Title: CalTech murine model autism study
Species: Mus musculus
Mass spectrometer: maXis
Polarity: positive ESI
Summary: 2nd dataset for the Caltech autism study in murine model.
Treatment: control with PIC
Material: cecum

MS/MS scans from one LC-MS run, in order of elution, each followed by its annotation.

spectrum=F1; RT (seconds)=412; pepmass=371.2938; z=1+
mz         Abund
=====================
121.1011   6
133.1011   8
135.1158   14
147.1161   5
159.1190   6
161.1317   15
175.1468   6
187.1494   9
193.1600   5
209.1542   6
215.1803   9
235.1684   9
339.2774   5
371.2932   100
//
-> Ion formula C25H39O2+; adduct and structure open. (p = 1.00).
Fragment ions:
- 121.1011 C9H13+
- 133.1011 C10H13+
- 135.1158 C10H15+
- 147.1161 C11H15+
- 161.1317 C12H17+
- 175.1468 C13H19+ (C12H20O2 lost)
- 187.1494 C14H19+ (C11H20O2 lost)
- 193.1600 C13H21O+ (C12H18O lost)
- 209.1542 C13H21O2+ (C12H18 lost)
- 215.1803 C16H23+ (C9H16O2 lost)
- 235.1684 C15H23O2+ (C10H16 lost)
- 371.2932 C25H39O2+ (precursor)

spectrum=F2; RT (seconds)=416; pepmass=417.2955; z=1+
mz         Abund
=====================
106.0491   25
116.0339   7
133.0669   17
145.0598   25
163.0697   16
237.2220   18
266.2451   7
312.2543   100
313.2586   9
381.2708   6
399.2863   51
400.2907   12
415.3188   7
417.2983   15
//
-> Ion C21H41N2O6+, likely [M+H]+ of C21H40N2O6; structure open. (p = 0.95).
Fragment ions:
- 106.0491 C3H8NO3+
- 116.0339 C4H6NO3+
- 145.0598 C5H9N2O3+
- 237.2220 C16H29O+ (C5H12N2O5 lost)
- 312.2543 C18H34NO3+ (C3H7NO3 lost)
- 399.2863 C21H39N2O5+ (H2O lost)
- 417.2983 C21H41N2O6+ (precursor)
Chance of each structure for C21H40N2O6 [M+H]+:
- 0.20 CCCCCCCCCCCCCC(O)CC(=O)NCC(=O)NC(CO)C(=O)O (in silico)
- 0.04 CC(C)CCCCCCCCCCC(O)CC(=O)NCC(=O)NC(CO)C(=O)O (in silico)
- 0.76 something else

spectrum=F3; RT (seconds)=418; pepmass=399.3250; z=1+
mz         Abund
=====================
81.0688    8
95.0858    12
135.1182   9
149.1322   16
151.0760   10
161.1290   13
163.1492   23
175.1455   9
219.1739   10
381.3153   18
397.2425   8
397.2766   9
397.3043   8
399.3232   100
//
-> Ion formula C27H43O2+; adduct and structure open. (p = 0.98).
Fragment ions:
- 81.0688 C6H9+
- 95.0858 C7H11+
- 149.1322 C11H17+
- 151.0760 C9H11O2+
- 163.1492 C12H19+
- 219.1739 C15H23O+ (C12H20O lost)
- 381.3153 C27H41O+ (H2O lost)
- 399.3232 C27H43O2+ (precursor)

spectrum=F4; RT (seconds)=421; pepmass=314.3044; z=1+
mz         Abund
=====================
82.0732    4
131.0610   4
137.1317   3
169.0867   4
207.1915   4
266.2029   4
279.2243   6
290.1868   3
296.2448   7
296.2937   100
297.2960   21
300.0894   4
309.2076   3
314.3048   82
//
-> Ion C19H40NO2+, likely [M+H]+ of C19H39NO2; structure open. (p = 0.94).
Fragment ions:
- 296.2937 C19H38NO+ (H2O lost)
- 314.3048 C19H40NO2+ (precursor)

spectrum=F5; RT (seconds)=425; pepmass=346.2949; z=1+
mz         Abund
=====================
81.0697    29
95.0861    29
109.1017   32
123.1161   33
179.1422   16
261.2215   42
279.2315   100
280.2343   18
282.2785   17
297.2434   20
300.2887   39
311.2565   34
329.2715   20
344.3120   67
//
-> Ion formula C19H40NO4+; adduct and structure open. (p = 0.99).
Fragment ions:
- 81.0697 C6H9+
- 95.0861 C7H11+
- 109.1017 C8H13+
- 123.1161 C9H15+
- 179.1422 C12H19O+ (C7H21NO3 lost)
- 261.2215 C18H29O+ (CH11NO3 lost)
- 279.2315 C18H31O2+ (CH9NO2 lost)
- 282.2785 C18H36NO+ (CH2O2 + H2O lost)
- 297.2434 C18H33O3+ (CH7NO lost)
- 300.2887 C18H38NO2+ (CH2O2 lost)
- 311.2565 C19H35O3+ (H2O + NH3 lost)
